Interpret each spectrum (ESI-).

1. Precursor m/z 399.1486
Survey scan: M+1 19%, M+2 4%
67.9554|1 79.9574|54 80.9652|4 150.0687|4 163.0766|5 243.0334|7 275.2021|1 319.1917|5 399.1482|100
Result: The ion is C19H27O7S-. Likely class: Benzopyrans. Eluted at 683 s. Collision energy 30.
Fragment ions: 80.9652: HO3S-; 163.0766: C10H11O2-; 243.0334: C10H11O5S- (C9H16O2 lost); 319.1917: C19H27O4- (SO3 lost); 399.1482: C19H27O7S- precursor

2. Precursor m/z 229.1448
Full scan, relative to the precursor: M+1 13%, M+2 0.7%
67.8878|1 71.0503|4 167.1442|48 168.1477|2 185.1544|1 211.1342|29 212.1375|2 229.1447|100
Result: The ion is C12H21O4-. Likely class: Fatty Acyls. Eluted at 686 s. Collision energy 30.
Fragment ions: 71.0503: C4H7O- (C8H14O3 lost); 167.1442: C11H19O- (CH2O3 lost); 211.1342: C12H19O3- (H2O lost); 229.1447: C12H21O4- precursor

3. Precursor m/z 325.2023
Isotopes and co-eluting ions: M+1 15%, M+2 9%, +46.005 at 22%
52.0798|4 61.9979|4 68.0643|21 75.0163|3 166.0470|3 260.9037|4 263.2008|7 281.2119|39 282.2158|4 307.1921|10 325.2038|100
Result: The ion is C18H29O5-. Eluted at 684 s. Collision energy 30.
Fragment ions: 263.2008: C17H27O2- (CH2O3 lost); 281.2119: C17H29O3- (CO2 lost); 307.1921: C18H27O4- (H2O lost); 325.2038: C18H29O5- precursor
Possible structures for C18H30O5 [M-H]- (probability): Gloeosporone, CCCCCC1CCCCCC2CC(=O)C(O)(CCC(=O)O1)O2 (0.20); not listed (0.80)

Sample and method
Acquired on: Thermo Scientific Q Exactive Plus
